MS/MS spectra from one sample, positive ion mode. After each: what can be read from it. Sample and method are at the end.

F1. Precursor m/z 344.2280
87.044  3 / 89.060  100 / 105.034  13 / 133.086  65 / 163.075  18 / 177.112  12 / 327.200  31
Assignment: C14H30O8, seen as [M+NH4]+; assigned to heptaethylene glycol, OCCOCCOCCOCCOCCOCCOCCO. Observed at 383 s.
Chance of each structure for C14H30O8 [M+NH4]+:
- heptaethylene glycol, OCCOCCOCCOCCOCCOCCOCCO (95%)
- none of these (5%)
Peak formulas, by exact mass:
- m/z 327.200 C14H31O8+ (NH3 lost)
- m/z 177.112 C8H17O4+ (*CCOCCOCCOCCO)
- m/z 163.075 C10H11O2+ (C4H23NO6 lost)
- m/z 133.086 C6H13O3+ (*CCOCCOCCO)
- m/z 105.034 C7H5O+
- m/z 89.060 C4H9O2+ (*CCOCCO)

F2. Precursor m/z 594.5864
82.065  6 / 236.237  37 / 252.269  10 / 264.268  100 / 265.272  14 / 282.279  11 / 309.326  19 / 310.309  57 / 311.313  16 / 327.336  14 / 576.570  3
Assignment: Unassigned. Observed at 407 s.

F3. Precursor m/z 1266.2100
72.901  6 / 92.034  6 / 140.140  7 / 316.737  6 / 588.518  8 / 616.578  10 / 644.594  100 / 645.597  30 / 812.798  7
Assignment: No confident match or formula. Observed at 398 s.

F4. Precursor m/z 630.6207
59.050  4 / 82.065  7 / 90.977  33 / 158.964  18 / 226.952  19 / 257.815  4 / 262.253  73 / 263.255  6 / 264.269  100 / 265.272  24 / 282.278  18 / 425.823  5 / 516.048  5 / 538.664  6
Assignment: Lipid: Cer 42:2;O2 (C42H81NO3, [M+H-H2O]+). Observed at 408 s.
Peak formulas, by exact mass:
- m/z 282.278 C18H36NO+
- m/z 264.269 C18H34N+
- m/z 262.253 C18H32N+
- m/z 82.065 C5H8N+
- m/z 59.050 C3H7O+

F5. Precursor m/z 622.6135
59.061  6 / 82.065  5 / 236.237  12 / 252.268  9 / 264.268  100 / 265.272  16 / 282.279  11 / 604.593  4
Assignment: Level 3: Cer 18:1;O2/22:0 | C40H79NO3 | [M+H]+. Double-bond positions are not determined. Observed at 390 s.
Peak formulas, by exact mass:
- m/z 282.279 C18H36NO+
- m/z 264.268 C18H34N+
- m/z 252.268 C17H34N+
- m/z 236.237 C16H30N+
- m/z 82.065 C5H8N+

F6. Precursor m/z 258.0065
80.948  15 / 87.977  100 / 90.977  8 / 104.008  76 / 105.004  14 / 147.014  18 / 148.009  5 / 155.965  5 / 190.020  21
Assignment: Unknown. Observed at 409 s.

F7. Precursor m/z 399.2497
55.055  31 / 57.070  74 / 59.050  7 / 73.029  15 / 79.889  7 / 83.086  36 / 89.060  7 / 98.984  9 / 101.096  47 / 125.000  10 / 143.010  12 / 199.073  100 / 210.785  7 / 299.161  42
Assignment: C18H39O7P, seen as [M+H]+; assigned to Tri(butoxyethyl)phosphate, CCCCOCCOP(=O)(OCCOCCCC)OCCOCCCC. Observed at 381 s.
Chance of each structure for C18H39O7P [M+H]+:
- Tri(butoxyethyl)phosphate, CCCCOCCOP(=O)(OCCOCCCC)OCCOCCCC (97%)
- none of these (3%)
Peak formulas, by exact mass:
- m/z 299.161 C12H28O6P+ (*OP(=O)(OCCOCCCC)OCCOCCCC)
- m/z 199.073 C6H16O5P+
- m/z 143.010 C2H8O5P+
- m/z 125.000 C2H6O4P+
- m/z 101.096 C6H13O+ (*CCOCCCC)
- m/z 98.984 H4O4P+
- m/z 89.060 C4H9O2+
- m/z 83.086 C6H11+
- m/z 73.029 C3H5O2+
- m/z 59.050 C3H7O+
- m/z 57.070 C4H9+ (*CCCC)
- m/z 55.055 C4H7+

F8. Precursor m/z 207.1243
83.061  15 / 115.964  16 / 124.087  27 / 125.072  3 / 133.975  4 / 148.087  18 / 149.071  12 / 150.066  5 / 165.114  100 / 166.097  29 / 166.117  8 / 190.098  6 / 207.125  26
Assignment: Composition C10H15N4O+; not identified further. Observed at 390 s.
Peak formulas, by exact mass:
- m/z 207.125 C10H15N4O+ precursor
- m/z 190.098 C10H12N3O+ (NH3 lost)
- m/z 166.097 C8H12N3O+ (C2H3N lost)
- m/z 165.114 C8H13N4+ (C2H2O lost)
- m/z 150.066 C7H8N3O+ (C3H7N lost)
- m/z 149.071 C8H9N2O+ (C2H6N2 lost)
- m/z 148.087 C8H10N3+ (C2H5NO lost)
- m/z 124.087 C6H10N3+ (C4H5NO lost)
- m/z 83.061 C4H7N2+ (C6H8N2O lost)

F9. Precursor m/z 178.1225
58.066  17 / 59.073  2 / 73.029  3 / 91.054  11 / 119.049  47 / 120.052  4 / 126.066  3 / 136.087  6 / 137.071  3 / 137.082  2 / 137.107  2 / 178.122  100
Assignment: Composition C11H16NO+; not identified further. Observed at 391 s.
Chance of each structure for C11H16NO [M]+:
- (2-formylphenyl)methyl-trimethylazanium, C[N+](C)(C)Cc1ccccc1C=O (8%)
- (3-formylphenyl)methyl-trimethylazanium, C[N+](C)(C)Cc1cccc(C=O)c1 (5%)
- none of these (87%)
Peak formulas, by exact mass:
- m/z 178.122 C11H16NO+ precursor
- m/z 119.049 C8H7O+ (C3H9N lost)
- m/z 91.054 C7H7+ (C4H9NO lost)
- m/z 58.066 C3H8N+ (C8H8O lost)

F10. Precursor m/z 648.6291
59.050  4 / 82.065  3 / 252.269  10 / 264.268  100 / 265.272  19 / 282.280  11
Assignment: Cer 18:1;O2/24:1, C42H81NO3, [M+H]+; ceramide by its class-specific fragments. Observed at 382 s.
Peak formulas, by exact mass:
- m/z 282.280 C18H36NO+
- m/z 264.268 C18H34N+
- m/z 252.269 C17H34N+

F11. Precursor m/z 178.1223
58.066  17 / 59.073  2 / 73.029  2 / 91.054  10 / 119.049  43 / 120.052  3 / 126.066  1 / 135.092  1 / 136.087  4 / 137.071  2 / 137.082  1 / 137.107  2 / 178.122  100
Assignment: Composition C11H16NO+; not identified further. Observed at 402 s.
Chance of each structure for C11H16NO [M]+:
- (2-formylphenyl)methyl-trimethylazanium, C[N+](C)(C)Cc1ccccc1C=O (8%)
- (3-formylphenyl)methyl-trimethylazanium, C[N+](C)(C)Cc1cccc(C=O)c1 (5%)
- none of these (87%)
Peak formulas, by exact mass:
- m/z 178.122 C11H16NO+ precursor
- m/z 119.049 C8H7O+ (C3H9N lost)
- m/z 91.054 C7H7+ (C4H9NO lost)
- m/z 58.066 C3H8N+ (C8H8O lost)

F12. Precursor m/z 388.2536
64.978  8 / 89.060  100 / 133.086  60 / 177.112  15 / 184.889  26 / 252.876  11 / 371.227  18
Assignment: C16H34O9, seen as [M+NH4]+; assigned to Octaethylene glycol, OCCOCCOCCOCCOCCOCCOCCOCCO. Class: Organooxygen compounds. Observed at 410 s.
Chance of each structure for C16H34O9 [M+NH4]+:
- Octaethylene glycol, OCCOCCOCCOCCOCCOCCOCCOCCO (91%)
- none of these (9%)
Peak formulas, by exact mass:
- m/z 371.227 C16H35O9+ (NH3 lost)
- m/z 177.112 C8H17O4+ (*CCOCCOCCOCCO)
- m/z 133.086 C6H13O3+ (*CCOCCOCCO)
- m/z 89.060 C4H9O2+ (*CCOCCO)

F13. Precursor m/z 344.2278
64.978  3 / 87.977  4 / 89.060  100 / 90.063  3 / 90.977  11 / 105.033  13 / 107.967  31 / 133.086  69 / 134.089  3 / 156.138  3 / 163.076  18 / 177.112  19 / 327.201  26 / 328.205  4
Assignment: C14H30O8, seen as [M+NH4]+; assigned to heptaethylene glycol, OCCOCCOCCOCCOCCOCCOCCO. Observed at 407 s.
Chance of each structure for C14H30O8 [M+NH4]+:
- heptaethylene glycol, OCCOCCOCCOCCOCCOCCOCCO (92%)
- none of these (8%)
Peak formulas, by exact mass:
- m/z 327.201 C14H31O8+ (NH3 lost)
- m/z 177.112 C8H17O4+ (*CCOCCOCCOCCO)
- m/z 163.076 C10H11O2+ (C4H23NO6 lost)
- m/z 133.086 C6H13O3+ (*CCOCCOCCO)
- m/z 105.033 C7H5O+
- m/z 89.060 C4H9O2+ (*CCOCCO)

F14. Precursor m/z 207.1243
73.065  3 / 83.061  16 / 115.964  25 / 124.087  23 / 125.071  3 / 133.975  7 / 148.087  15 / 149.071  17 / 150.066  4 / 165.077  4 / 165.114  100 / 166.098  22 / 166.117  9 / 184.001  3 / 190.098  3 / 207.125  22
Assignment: Composition C10H15N4O+; not identified further. Observed at 379 s.
Peak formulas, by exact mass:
- m/z 207.125 C10H15N4O+ precursor
- m/z 166.098 C8H12N3O+ (C2H3N lost)
- m/z 165.114 C8H13N4+ (C2H2O lost)
- m/z 150.066 C7H8N3O+ (C3H7N lost)
- m/z 149.071 C8H9N2O+ (C2H6N2 lost)
- m/z 148.087 C8H10N3+ (C2H5NO lost)
- m/z 124.087 C6H10N3+ (C4H5NO lost)
- m/z 83.061 C4H7N2+ (C6H8N2O lost)

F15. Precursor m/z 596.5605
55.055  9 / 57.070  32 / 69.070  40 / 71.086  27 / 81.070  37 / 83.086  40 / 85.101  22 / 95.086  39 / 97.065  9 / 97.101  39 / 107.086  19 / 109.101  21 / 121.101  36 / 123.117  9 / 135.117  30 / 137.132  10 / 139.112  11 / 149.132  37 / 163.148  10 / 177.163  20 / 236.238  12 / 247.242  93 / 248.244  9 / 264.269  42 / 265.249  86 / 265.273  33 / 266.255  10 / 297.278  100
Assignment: Composition C37H74NO4+; not identified further. Observed at 382 s.
Peak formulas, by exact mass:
- m/z 297.278 C19H37O2+
- m/z 264.269 C18H34N+
- m/z 247.242 C18H31+
- m/z 236.238 C16H30N+
- m/z 177.163 C13H21+
- m/z 163.148 C12H19+
- m/z 149.132 C11H17+
- m/z 139.112 C9H15O+
- m/z 137.132 C10H17+
- m/z 135.117 C10H15+
- m/z 123.117 C9H15+
- m/z 121.101 C9H13+
- m/z 109.101 C8H13+
- m/z 107.086 C8H11+
- m/z 97.101 C7H13+
- m/z 97.065 C6H9O+
- m/z 95.086 C7H11+
- m/z 85.101 C6H13+
- m/z 83.086 C6H11+
- m/z 81.070 C6H9+
- m/z 71.086 C5H11+
- m/z 69.070 C5H9+
- m/z 57.070 C4H9+
- m/z 55.055 C4H7+

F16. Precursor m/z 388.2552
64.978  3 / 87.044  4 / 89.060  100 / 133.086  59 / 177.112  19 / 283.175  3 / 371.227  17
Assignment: C16H34O9, seen as [M+NH4]+; assigned to Octaethylene glycol, OCCOCCOCCOCCOCCOCCOCCOCCO. Class: Organooxygen compounds. Observed at 389 s.
Chance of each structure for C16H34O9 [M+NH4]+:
- Octaethylene glycol, OCCOCCOCCOCCOCCOCCOCCOCCO (90%)
- none of these (10%)
Peak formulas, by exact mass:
- m/z 371.227 C16H35O9+ (NH3 lost)
- m/z 177.112 C8H17O4+ (*CCOCCOCCOCCO)
- m/z 133.086 C6H13O3+ (*CCOCCOCCO)
- m/z 89.060 C4H9O2+ (*CCOCCO)

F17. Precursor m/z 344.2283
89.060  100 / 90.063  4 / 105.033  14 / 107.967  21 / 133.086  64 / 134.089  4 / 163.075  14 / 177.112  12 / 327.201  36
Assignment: C14H30O8, seen as [M+NH4]+; assigned to heptaethylene glycol, OCCOCCOCCOCCOCCOCCOCCO. Observed at 394 s.
Chance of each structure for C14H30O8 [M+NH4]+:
- heptaethylene glycol, OCCOCCOCCOCCOCCOCCOCCO (93%)
- none of these (7%)
Peak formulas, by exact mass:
- m/z 327.201 C14H31O8+ (NH3 lost)
- m/z 177.112 C8H17O4+ (*CCOCCOCCOCCO)
- m/z 163.075 C10H11O2+ (C4H23NO6 lost)
- m/z 133.086 C6H13O3+ (*CCOCCOCCO)
- m/z 105.033 C7H5O+
- m/z 89.060 C4H9O2+ (*CCOCCO)

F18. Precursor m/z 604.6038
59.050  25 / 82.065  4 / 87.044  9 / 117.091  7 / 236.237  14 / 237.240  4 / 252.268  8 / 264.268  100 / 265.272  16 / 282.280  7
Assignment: Fragments are those of a ceramide. Mass fits Cer 18:1;O2/22:0, C40H79NO3, as [M+H-H2O]+. Observed at 395 s.
Peak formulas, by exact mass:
- m/z 282.280 C18H36NO+
- m/z 264.268 C18H34N+
- m/z 252.268 C17H34N+
- m/z 236.237 C16H30N+
- m/z 117.091 C6H13O2+
- m/z 87.044 C4H7O2+
- m/z 82.065 C5H8N+
- m/z 59.050 C3H7O+

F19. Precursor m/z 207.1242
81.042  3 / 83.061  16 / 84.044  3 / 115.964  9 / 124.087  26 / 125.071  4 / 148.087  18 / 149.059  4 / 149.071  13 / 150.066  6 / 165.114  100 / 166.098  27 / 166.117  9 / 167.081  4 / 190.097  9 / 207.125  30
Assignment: Composition C10H15N4O+; not identified further. Observed at 401 s.
Peak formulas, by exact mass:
- m/z 207.125 C10H15N4O+ precursor
- m/z 190.097 C10H12N3O+ (NH3 lost)
- m/z 166.098 C8H12N3O+ (C2H3N lost)
- m/z 165.114 C8H13N4+ (C2H2O lost)
- m/z 150.066 C7H8N3O+ (C3H7N lost)
- m/z 149.071 C8H9N2O+ (C2H6N2 lost)
- m/z 148.087 C8H10N3+ (C2H5NO lost)
- m/z 125.071 C6H9N2O+ (C4H6N2 lost)
- m/z 124.087 C6H10N3+ (C4H5NO lost)
- m/z 83.061 C4H7N2+ (C6H8N2O lost)

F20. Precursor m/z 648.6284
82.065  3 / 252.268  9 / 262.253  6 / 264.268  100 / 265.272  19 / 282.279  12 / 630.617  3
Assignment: [M+H]+ of Cer 18:1;O2/24:1, C42H81NO3 (rule-based lipid annotation). Double-bond positions are not determined. Observed at 403 s.
Peak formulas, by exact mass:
- m/z 282.279 C18H36NO+
- m/z 264.268 C18H34N+
- m/z 262.253 C18H32N+
- m/z 252.268 C17H34N+

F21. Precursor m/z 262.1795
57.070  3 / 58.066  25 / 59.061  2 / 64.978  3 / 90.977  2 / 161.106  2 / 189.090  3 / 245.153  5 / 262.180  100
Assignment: Composition C16H24NO2+; not identified further. Observed at 405 s.
Peak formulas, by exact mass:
- m/z 262.180 C16H24NO2+ precursor
- m/z 245.153 C16H21O2+ (NH3 lost)
- m/z 189.090 C12H13O2+ (C4H11N lost)
- m/z 58.066 C3H8N+
- m/z 57.070 C4H9+

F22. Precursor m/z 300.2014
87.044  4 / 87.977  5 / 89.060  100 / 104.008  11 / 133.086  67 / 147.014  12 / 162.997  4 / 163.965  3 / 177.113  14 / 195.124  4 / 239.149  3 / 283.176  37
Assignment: C12H26O7, seen as [M+NH4]+; assigned to Hexaethylene glycol, OCCOCCOCCOCCOCCOCCO. Class: Organooxygen compounds. Observed at 385 s.
Chance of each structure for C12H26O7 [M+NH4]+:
- Hexaethylene glycol, OCCOCCOCCOCCOCCOCCO (93%)
- none of these (7%)
Peak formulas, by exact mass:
- m/z 283.176 C12H27O7+ (NH3 lost)
- m/z 133.086 C6H13O3+ (*CCOCCOCCO)
- m/z 89.060 C4H9O2+ (*CCOCCO)

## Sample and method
Mass spectrometer: Q Exactive
Sample: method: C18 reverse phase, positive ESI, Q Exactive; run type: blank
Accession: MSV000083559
